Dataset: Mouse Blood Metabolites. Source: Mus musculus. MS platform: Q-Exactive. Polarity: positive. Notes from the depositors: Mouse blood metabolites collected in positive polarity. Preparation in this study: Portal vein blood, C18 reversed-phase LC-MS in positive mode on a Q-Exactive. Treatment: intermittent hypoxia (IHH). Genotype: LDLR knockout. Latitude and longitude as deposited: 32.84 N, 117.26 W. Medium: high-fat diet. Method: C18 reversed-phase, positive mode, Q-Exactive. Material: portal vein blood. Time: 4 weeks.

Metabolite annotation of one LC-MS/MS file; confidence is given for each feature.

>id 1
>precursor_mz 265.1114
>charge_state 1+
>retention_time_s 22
81.045|28
82.945|35
96.922|152
98.919|48
98.975|32
112.896|27
114.893|21
116.986|21
122.071|999 C6H8N3+
123.075|77
134.033|246
144.048|245 C6H10NOS+
148.961|33
150.977|110
158.996|35
162.991|31
177.007|31
191.040|68
191.077|39
207.014|177
207.050|77
229.980|50
Annotation: The ion is C12H17N4OS+. Likely class: Diazines. Confidence 0.91.

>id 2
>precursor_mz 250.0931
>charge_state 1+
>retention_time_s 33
136.062|999 C5H6N5+
137.046|105 C5H5N4O+
137.066|56
250.093|161 precursor
Annotation: The ion is C10H12N5O3+. Confidence 1.00.
Chance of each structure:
Adenosine, Nc1ncnc2c1ncn2C1OC(CO)C(O)C1O as [M+H-H2O]+: 30%
Nc1ncnc2c1ncn2C1OC(CO)=CC1O as [M+H]+: 7%
5-(6-aminopurin-9-yl)-3-hydroxyoxolane-2-carbaldehyde, Nc1ncnc2c1ncn2C1CC(O)C(C=O)O1 as [M+H]+: 5%
other: 58%

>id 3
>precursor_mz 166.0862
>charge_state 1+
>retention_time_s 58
84.960|118
102.970|29
103.054|27
120.081|999 C8H10N+
121.084|105
131.049|33
142.967|51
166.086|39 precursor
Annotation: The ion is C9H12NO2+. Likely class: Carboxylic acids and derivatives. Confidence 1.00.

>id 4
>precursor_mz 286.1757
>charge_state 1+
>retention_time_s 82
63.096|24
70.065|761 C4H8N+
86.097|98 C5H12N+
116.885|25
117.116|25
127.087|999 C6H11N2O+
128.092|129
155.082|661 C7H11N2O2+
172.954|26
188.926|30
229.158|182
263.907|34
269.152|52
Annotation: Ion C13H24N3O4+, likely [M+H]+ of C13H23N3O4; structure open. Likely class: Polypeptides. Confidence 0.99.

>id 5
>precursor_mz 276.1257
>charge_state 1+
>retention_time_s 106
91.055|77 C7H7+
93.071|219 C7H9+
107.050|70 C7H7O+
107.086|40
116.071|30
117.071|127
121.065|244 C8H9O+
129.104|32
135.081|650 C9H11O+
136.086|117
153.091|161 C9H13O2+
163.075|999 C10H11O2+
164.081|137
181.086|740 C10H13O3+
182.093|110 C10H14O3+•
199.097|526 C10H15O4+
200.103|60
213.061|33
213.925|39
259.099|516 C12H19O4S+
260.108|115
276.127|156 precursor
Annotation: The ion is C12H22NO4S+. Confidence 0.99.

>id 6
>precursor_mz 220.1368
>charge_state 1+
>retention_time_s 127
55.055|152 C4H7+
58.066|92 C3H8N+
61.011|237 C2H5S+
81.070|67 C6H9+
83.086|276 C6H11+
90.977|85
97.101|741 C7H13+
98.106|86
107.087|107 C8H11+
115.059|72 C6H11S+
119.050|75
125.096|999 C8H13O+
126.101|113
143.107|331 C8H15O2+
166.052|85
175.028|117
178.126|83 C8H20NOS+
179.044|106
180.066|277
188.050|132
203.110|967 C10H19O2S+
204.114|119
Annotation: The ion is C10H22NO2S+. Confidence 0.96.

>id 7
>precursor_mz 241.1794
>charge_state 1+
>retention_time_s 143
57.071|104 C4H9+
71.050|240 C4H7O+
81.070|126 C6H9+
93.071|80 C7H9+
95.086|94 C7H11+
107.086|101 C8H11+
109.102|256 C8H13+
114.129|224
125.098|268
131.975|114
133.102|81
135.118|103
137.097|79 C9H13O+
149.134|93 C11H17+
159.971|92
177.982|88
181.088|111
205.158|394 C14H21O+
206.166|67
223.169|999 C14H23O2+
224.176|260
238.042|83
Annotation: The ion is C14H25O3+. Confidence 0.99.

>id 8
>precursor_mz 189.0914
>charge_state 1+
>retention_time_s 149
67.054|225 C5H7+
91.054|253 C7H7+
95.050|159 C6H7O+
105.033|461 C7H5O+
105.071|124 C8H9+
105.963|749
107.049|999 C7H7O+
117.071|149
119.087|119
121.030|120
121.966|210
133.101|264 C10H13+
139.984|126
143.086|199 C11H11+
145.066|162
149.955|168
161.096|337 C11H13O+
167.952|174
167.965|152
167.979|237
171.080|294 C12H11O+
189.091|496 precursor
Annotation: The ion is C12H13O2+. Confidence 0.99.

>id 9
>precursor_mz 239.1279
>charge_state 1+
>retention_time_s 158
55.055|40
57.071|75 C4H9+
59.050|600 C3H7O+
69.071|154 C5H9+
71.086|65 C5H11+
81.070|48 C6H9+
83.086|78 C6H11+
85.102|38
93.071|37
95.086|80 C7H11+
97.102|51 C7H13+
105.033|628 C7H5O+
105.071|36
106.038|43
111.118|55 C8H15+
123.118|62 C9H15+
129.054|37
137.062|37
155.976|42
163.075|701 C10H11O2+
165.091|999 C10H13O2+
198.224|42
Annotation: Ion C13H19O4+, likely [M+H]+ of C13H18O4; structure open. Likely class: Benzene and substituted derivatives. Confidence 0.91.

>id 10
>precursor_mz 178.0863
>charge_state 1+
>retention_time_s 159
58.066|288 C3H8N+
79.055|26
88.022|86
91.054|230 C7H7+
106.065|34 C7H8N+
118.066|68
119.049|702 C8H7O+
119.087|44 C9H11+
120.054|62
120.081|99 C8H10N+
121.066|54 C8H9O+
131.975|39
133.103|54
134.062|51
135.068|113 C8H9NO+•
146.060|102 C9H8NO+
148.076|526 C9H10NO+
149.079|75
150.093|55
155.975|139
172.955|45
178.086|999 precursor
Annotation: The ion is C10H12NO2+. Confidence 0.94.

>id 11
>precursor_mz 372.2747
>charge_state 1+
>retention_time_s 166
67.054|352 C5H7+
69.070|272 C5H9+
79.054|245 C6H7+
81.070|385 C6H9+
91.054|521 C7H7+
93.070|324 C7H9+
95.050|201 C6H7O+
95.086|290 C7H11+
105.070|300 C8H9+
107.086|352 C8H11+
117.070|290 C9H9+
119.086|432 C9H11+
131.086|321 C10H11+
133.101|802 C10H13+
143.086|360 C11H11+
145.101|282 C11H13+
147.082|194
161.096|999 C11H13O+
179.107|424 C11H15O2+
283.205|240 C20H27O+
301.215|510 C20H29O2+
355.270|204
Annotation: The ion is C20H38NO5+. Confidence 1.00.

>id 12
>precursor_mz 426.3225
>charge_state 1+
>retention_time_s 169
95.086|22 C7H11+
119.087|23
145.103|20
159.119|56
199.150|33
213.167|63
227.181|23 C17H23+
241.198|20
245.158|45
247.173|37
261.188|35
319.248|53
337.251|76 C24H33O+
355.223|51
355.263|999 C24H35O2+
356.266|336
357.275|23
373.273|348 C24H37O3+
374.278|109
Annotation: [M+NH4]+, C24H40O5, CC(CCC(=O)O)C1CCC2C3C(O)CC4CC(O)CCC4(C)C3CC(O)C12C, cholic acid [level 2] Stereochemistry is not determined. (Lipids and lipid-like molecules / Steroids and steroid derivatives)

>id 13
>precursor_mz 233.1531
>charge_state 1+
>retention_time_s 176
55.055|49 C4H7+
57.071|80 C4H9+
81.070|52 C6H9+
83.086|217 C6H11+
88.022|183
93.071|214 C7H9+
95.086|63 C7H11+
105.071|66 C8H9+
107.086|56 C8H11+
113.964|41
121.065|999 C8H9O+
122.069|88
135.082|135
137.097|37
151.980|43
173.097|59 C12H13O+
179.109|60
188.927|50
193.933|204
211.944|124
215.143|268 C15H19O+
233.154|251 precursor
Annotation: The ion is C15H21O2+. Confidence 1.00.

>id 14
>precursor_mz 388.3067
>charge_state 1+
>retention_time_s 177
60.081|116 C3H10N+
85.028|999 C4H5O2+
86.033|77
103.039|22
144.104|23
145.052|102
265.101|24
293.097|83
297.126|27
325.121|30
357.147|57
388.305|608 precursor
Annotation: [M+H]+ of CAR 14:0;O, C21H41NO5 (rule-based lipid annotation).

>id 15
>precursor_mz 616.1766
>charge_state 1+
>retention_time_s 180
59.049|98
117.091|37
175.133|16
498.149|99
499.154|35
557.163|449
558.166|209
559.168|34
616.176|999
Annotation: Unknown.

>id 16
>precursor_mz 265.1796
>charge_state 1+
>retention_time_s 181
55.055|37 C4H7+
57.070|38 C4H9+
83.050|51 C5H7O+
87.045|66 C4H7O2+
93.071|50 C7H9+
97.102|44 C7H13+
101.061|44 C5H9O2+
107.050|136 C7H7O+
107.087|40 C8H11+
119.087|41
121.102|49 C9H13+
140.996|64
145.102|58 C11H13+
149.096|392 C10H13O+
163.113|53 C11H15O+
168.991|67
191.108|49 C12H15O2+
205.160|47 C14H21O+
209.117|443 C12H17O3+
210.123|54
247.172|120
265.179|999 precursor
Annotation: The ion is C16H25O3+. Confidence 1.00.

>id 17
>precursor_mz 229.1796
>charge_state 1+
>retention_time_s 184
55.055|67 C4H7+
57.034|573 C3H5O+
57.070|625 C4H9+
67.055|178 C5H7+
69.071|199 C5H9+
71.086|918 C5H11+
72.090|52
81.070|650 C6H9+
84.960|76
85.101|532 C6H13+
86.097|53
89.060|174
95.085|622 C7H11+
96.090|76
103.076|215 C5H11O2+
127.034|93
130.968|68
155.145|308
173.156|204
196.096|85
212.241|54
229.179|999 precursor
Annotation: The ion is C13H25O3+. Likely class: Glycerolipids. Confidence 1.00.

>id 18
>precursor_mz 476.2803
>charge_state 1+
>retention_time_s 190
55.055|34
57.034|71 C3H5O+
62.061|28
67.055|160 C5H7+
69.071|69 C5H9+
79.055|63 C6H7+
81.070|245 C6H9+
91.055|64 C7H7+
93.070|159 C7H9+
95.085|198 C7H11+
107.086|171 C8H11+
109.102|99
119.086|124 C9H11+
121.101|135 C9H13+
135.119|68
140.070|33
163.150|27
243.213|32
304.266|55
335.221|46 C20H31O4+
335.257|999 C21H35O3+
336.261|269
Annotation: The ion is C23H43NO7P+. Likely class: Glycerophospholipids. Confidence 1.00.

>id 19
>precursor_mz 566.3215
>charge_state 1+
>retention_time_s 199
60.081|73 C3H10N+
79.055|28
86.096|271 C5H12N+
87.100|22
104.107|999 C5H14NO+
105.112|48
125.000|75
146.982|154 C2H5NaO4P+
184.050|30
184.073|951
185.077|60
507.249|44 C25H41NaO7P+
548.325|28
566.324|71 precursor
Annotation: The ion is C28H50NNaO7P+. Likely class: Glycerophospholipids. Confidence 0.98.

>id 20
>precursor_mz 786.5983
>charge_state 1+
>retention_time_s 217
60.081|29
86.096|119 C5H12N+
104.107|130 C5H14NO+
125.000|43 C2H6O4P+
184.074|999 C5H15NO4P+
185.077|64
Annotation: Fragments are those of a phosphatidylcholine. Mass fits PC 36:2, C44H84NO8P, as [M+H]+.

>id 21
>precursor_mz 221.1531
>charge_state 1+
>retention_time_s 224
58.066|227
67.055|215 C5H7+
79.054|392 C6H7+
81.070|484 C6H9+
91.054|351 C7H7+
93.070|559 C7H9+
95.086|267 C7H11+
105.070|525 C8H9+
107.086|531 C8H11+
109.101|265 C8H13+
119.086|848 C9H11+
121.101|402 C9H13+
133.101|437 C10H13+
143.087|208
147.119|214
159.117|325 C12H15+
161.096|257 C11H13O+
161.132|999 C12H17+
175.149|246 C13H19+
185.133|343 C14H17+
203.143|543 C14H19O+
221.154|559 precursor
Annotation: The ion is C14H21O2+. Confidence 1.00.

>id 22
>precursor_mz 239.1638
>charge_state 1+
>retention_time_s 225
81.070|23
86.096|20
95.085|26
109.065|29
119.086|27
123.080|46 C8H11O+
125.000|20
161.132|37
179.143|999 C12H19O+
180.146|157
193.159|87 C13H21O+
221.154|33
239.164|330 precursor
Annotation: The ion is C14H23O3+. Confidence 1.00.

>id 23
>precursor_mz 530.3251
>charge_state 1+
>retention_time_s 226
55.055|47 C4H7+
57.034|44 C3H5O+
67.055|182 C5H7+
69.070|80 C5H9+
79.054|111 C6H7+
81.070|187 C6H9+
83.086|52 C6H11+
91.054|112 C7H7+
93.070|153 C7H9+
95.085|165 C7H11+
104.108|85 C5H14NO+
105.071|85 C8H9+
107.085|99 C8H11+
109.101|63 C8H13+
119.086|86 C9H11+
121.101|98 C9H13+
131.086|43 C10H11+
133.103|58
135.119|58
184.073|39
389.305|999 C25H41O3+
390.308|315
Annotation: The ion is C27H49NO7P+. Likely class: Glycerophospholipids. Confidence 1.00.

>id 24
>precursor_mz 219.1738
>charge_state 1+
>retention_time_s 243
57.070|156 C4H9+
67.055|28 C5H7+
79.055|47 C6H7+
81.070|54 C6H9+
91.055|58 C7H7+
93.071|54 C7H9+
95.086|34 C7H11+
105.070|75 C8H9+
107.087|45 C8H11+
109.102|19 C8H13+
117.071|32
119.086|55 C9H11+
121.103|32
131.087|34
135.118|31 C10H15+
157.103|52
159.117|55 C12H15+
161.133|26 C12H17+
163.114|45
201.131|55
203.143|69 C14H19O+
219.174|999 precursor
Annotation: The ion is C15H23O+. Confidence 1.00.
Chance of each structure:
3,5-Di-tert-butyl-4-hydroxybenzyl alcohol, CC(C)(C)c1cc(CO)cc(C(C)(C)C)c1O as [M+H-H2O]+: 49%
C=C1C=C(C(C)(C)C)C(=O)C(C(C)(C)C)=C1 as [M+H]+: 5%
other: 46%

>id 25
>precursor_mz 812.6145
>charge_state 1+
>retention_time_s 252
60.081|25
86.096|117 C5H12N+
104.107|256 C5H14NO+
125.000|41 C2H6O4P+
184.073|999 C5H15NO4P+
185.077|55
Annotation: PC 38:3, C46H86NO8P, [M+H]+; phosphatidylcholine by its class-specific fragments. Only the total of carbons and double bonds is known.
